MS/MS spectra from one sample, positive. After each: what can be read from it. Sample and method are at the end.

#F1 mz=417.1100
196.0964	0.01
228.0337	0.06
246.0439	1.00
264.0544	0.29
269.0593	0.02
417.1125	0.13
No annotation. Elutes at 9.3 min.

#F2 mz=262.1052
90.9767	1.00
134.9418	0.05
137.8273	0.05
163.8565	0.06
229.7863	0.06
No annotation. Elutes at 10.4 min.

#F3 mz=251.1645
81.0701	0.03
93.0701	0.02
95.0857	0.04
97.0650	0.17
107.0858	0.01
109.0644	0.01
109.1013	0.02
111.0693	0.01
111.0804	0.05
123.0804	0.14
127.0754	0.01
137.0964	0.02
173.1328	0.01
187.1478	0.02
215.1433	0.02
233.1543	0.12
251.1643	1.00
C15H23O3+; most likely C15H22O3 as [M+H]+. No structure assigned. (p = 0.96). Elutes at 10.8 min.

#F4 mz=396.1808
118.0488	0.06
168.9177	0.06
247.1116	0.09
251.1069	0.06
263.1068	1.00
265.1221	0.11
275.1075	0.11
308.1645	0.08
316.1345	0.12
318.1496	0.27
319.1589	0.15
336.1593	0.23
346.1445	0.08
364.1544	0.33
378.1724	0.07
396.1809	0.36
Ion formula C23H26NO5+; adduct and structure open. (p = 1.00). Elutes at 13.4 min.

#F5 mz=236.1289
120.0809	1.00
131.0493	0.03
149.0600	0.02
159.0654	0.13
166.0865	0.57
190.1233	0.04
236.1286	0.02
Phe-C4:0, C13H17NO3, [M+H]+, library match (level 2). SMILES O=C(O)C(Cc1ccccc1)NC(=O)CCC. Elutes at 8.9 min.

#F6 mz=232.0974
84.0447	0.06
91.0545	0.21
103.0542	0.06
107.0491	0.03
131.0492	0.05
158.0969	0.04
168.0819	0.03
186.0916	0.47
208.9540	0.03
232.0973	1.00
Level 3: related to the [M+H]+ ion of 3-phenyl-2-pyrrolylpropanoic acid, O=C(O)C(Cc1ccccc1)n1cccc1, with +O (+15.9949 Da). 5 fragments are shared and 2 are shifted. So [M+H]+ of C13H13NO3. Most simply an extra oxygen (hydroxylated or oxidized form), position undetermined. Treat the relationship as a lead only. Elutes at 8.8 min.

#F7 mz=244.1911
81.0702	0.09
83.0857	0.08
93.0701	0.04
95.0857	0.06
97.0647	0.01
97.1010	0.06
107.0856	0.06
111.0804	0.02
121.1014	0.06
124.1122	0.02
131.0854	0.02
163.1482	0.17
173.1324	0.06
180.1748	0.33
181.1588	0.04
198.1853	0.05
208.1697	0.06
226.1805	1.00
C13H26NO3+; most likely C13H25NO3 as [M+H]+. No structure assigned. (p = 0.99). Elutes at 11.4 min.
Possible structures for C13H25NO3 [M+H]+ (probability): 13-amino-13-oxotridecanoic acid, NC(=O)CCCCCCCCCCCC(=O)O (in silico) (21%); none of these (79%)

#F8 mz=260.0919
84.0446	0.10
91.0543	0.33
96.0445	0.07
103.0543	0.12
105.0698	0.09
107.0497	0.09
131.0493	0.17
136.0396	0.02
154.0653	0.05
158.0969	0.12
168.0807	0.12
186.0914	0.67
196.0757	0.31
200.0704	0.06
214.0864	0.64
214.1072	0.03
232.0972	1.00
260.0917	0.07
C14H14NO4+; most likely C14H13NO4 as [M+H]+. No structure assigned. (p = 0.76). Elutes at 8.8 min.

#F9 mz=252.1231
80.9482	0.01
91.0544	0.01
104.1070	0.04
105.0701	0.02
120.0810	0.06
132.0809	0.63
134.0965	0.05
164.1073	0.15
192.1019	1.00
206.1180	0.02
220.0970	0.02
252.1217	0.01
C13H18NO4+; most likely C13H17NO4 as [M+H]+. No structure assigned. (p = 0.98). Elutes at 9.5 min.

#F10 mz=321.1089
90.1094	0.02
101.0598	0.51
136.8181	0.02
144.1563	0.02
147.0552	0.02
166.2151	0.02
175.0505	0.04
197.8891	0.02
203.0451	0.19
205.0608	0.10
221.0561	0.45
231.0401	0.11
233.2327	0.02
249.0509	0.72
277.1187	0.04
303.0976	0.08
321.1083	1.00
C15H17N2O6+; most likely C15H16N2O6 as [M+H]+. No structure assigned. (p = 0.99). Elutes at 9.0 min.

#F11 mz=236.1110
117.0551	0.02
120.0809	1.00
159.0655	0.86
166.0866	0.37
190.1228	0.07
Unassigned. Elutes at 8.8 min.

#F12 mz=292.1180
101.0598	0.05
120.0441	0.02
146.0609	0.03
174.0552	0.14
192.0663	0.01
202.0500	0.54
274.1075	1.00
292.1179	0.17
C15H18NO5+; most likely C15H17NO5 as [M+H]+. No structure assigned. (p = 0.76). Elutes at 8.8 min.

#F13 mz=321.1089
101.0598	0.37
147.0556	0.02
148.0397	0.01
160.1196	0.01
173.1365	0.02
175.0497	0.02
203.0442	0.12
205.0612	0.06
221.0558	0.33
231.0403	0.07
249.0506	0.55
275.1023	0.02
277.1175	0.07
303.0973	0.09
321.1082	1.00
C15H17N2O6+; most likely C15H16N2O6 as [M+H]+. No structure assigned. Class: Pyridines and derivatives. (p = 0.99). Elutes at 9.1 min.

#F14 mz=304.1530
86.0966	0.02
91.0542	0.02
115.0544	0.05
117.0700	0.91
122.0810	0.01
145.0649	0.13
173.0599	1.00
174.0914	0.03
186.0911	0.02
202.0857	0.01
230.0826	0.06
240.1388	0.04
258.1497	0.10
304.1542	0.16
Ion formula C17H22NO4+; adduct and structure open. (p = 1.00). Elutes at 13.3 min.

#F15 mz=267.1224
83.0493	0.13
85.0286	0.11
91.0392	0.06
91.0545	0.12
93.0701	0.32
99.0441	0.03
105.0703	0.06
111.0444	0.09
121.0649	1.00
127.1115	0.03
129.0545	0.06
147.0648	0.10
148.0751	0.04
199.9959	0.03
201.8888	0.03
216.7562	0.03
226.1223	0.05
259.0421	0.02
Ion formula C14H19O5+; adduct and structure open. (p = 0.99). Elutes at 13.2 min.

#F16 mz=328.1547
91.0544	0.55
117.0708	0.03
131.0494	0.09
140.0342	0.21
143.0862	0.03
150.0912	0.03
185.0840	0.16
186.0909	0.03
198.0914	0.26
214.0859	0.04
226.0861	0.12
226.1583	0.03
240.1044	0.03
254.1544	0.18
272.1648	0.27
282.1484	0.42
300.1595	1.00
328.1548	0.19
Ion formula C19H22NO4+; adduct and structure open. (p = 1.00). Elutes at 13.9 min.

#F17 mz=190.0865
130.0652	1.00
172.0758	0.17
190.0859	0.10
C11H12NO2+; most likely C11H11NO2 as [M+H]+. No structure assigned. (p = 0.99). Elutes at 9.3 min.
Possible structures for C11H11NO2 [M+H]+ (probability): Indole-3-propionic acid, O=C(O)CCc1c[nH]c2ccccc12 (30%); 2-(1,2-dihydroquinolin-2-yl)acetic acid, O=C(O)CC1C=Cc2ccccc2N1 (3%); none of these (67%)

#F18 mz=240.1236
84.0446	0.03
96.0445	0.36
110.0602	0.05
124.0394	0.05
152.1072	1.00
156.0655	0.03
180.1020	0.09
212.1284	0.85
Ion formula C12H18NO4+; adduct and structure open. (p = 0.99). Elutes at 10.4 min.

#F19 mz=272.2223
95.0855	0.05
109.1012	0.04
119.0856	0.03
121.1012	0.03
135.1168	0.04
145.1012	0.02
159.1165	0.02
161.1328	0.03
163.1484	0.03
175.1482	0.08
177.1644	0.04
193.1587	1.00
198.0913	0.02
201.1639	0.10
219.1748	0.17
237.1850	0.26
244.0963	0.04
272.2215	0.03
C15H30NO3+; most likely C15H26O3 as [M+NH4]+. No structure assigned. (p = 0.98). Elutes at 9.6 min.

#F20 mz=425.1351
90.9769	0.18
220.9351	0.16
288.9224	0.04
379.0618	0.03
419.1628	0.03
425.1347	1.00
Unassigned. Elutes at 13.2 min.

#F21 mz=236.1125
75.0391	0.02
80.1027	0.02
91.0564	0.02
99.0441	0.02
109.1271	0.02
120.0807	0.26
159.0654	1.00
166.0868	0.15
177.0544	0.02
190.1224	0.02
Ion formula C9H18NO6+; adduct and structure open. (p = 1.00). Elutes at 9.0 min.

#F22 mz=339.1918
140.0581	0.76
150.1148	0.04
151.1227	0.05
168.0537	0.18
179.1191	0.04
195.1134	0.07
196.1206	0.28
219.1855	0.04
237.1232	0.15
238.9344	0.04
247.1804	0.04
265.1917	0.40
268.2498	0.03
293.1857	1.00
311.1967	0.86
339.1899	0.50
C17H27N2O5+; most likely C17H26N2O5 as [M+H]+. No structure assigned. (p = 0.75). Elutes at 11.4 min.

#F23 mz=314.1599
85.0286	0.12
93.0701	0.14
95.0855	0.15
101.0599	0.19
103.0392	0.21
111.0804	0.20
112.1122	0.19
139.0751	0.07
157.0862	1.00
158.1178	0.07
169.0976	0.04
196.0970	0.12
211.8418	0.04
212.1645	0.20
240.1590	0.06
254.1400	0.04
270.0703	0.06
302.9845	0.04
Ion formula C15H24NO6+; adduct and structure open. (p = 0.99). Elutes at 9.0 min.

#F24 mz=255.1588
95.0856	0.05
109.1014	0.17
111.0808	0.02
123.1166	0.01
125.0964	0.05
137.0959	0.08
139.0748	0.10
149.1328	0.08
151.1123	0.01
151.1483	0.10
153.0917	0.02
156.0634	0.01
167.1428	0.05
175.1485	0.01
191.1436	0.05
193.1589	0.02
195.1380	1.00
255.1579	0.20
C14H23O4+; most likely C14H22O4 as [M+H]+. No structure assigned. (p = 0.91). Elutes at 12.2 min.

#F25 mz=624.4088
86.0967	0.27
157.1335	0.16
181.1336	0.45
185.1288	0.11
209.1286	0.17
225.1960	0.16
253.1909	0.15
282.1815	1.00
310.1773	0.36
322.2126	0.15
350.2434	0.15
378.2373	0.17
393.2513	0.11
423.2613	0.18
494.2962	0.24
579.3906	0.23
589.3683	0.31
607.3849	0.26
C30H54N7O7+; most likely C30H50N6O7 as [M+NH4]+. No structure assigned. (p = 0.92). Elutes at 13.0 min.
Possible structures for C30H50N6O7 [M+NH4]+ (probability): fusahexin, CC(C)CC1NC(=O)C(C)NC(=O)C(CC(C)C)NC(=O)C(CC(C)C)NC(=O)C2CCC3OC(C)C(NC1=O)C(=O)N32 (23%); none of these (77%)

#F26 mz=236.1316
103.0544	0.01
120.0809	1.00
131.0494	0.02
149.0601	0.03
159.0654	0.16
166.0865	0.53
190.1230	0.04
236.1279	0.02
No annotation. Elutes at 8.9 min.

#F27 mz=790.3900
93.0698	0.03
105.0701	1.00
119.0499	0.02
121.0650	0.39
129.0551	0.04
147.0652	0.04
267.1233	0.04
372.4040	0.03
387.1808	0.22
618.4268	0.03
No confident match or formula. Elutes at 13.3 min.

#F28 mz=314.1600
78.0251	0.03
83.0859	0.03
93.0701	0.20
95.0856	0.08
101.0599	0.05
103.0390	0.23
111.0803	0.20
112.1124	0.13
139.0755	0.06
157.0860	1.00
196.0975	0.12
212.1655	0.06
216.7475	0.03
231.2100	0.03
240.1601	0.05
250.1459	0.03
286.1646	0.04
Ion formula C15H24NO6+; adduct and structure open. (p = 0.99). Elutes at 9.1 min.

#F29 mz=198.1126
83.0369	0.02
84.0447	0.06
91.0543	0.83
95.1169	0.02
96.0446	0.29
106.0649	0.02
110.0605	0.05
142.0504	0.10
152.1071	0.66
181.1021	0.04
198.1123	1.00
Ion formula C10H16NO3+; adduct and structure open. Class: Carboxylic acids and derivatives. May be an in-source fragment. (p = 0.99). Elutes at 8.9 min.

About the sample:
Organism: Fusarium culmorum and Serratia plymuthica
Acquired on: Q-Exactive
Preparation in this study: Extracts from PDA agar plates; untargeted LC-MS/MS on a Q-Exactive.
This injection: treatment: co-culture interaction zone; medium: PDA agar
Dataset: Fusarium - Serratia Interaction
Tags: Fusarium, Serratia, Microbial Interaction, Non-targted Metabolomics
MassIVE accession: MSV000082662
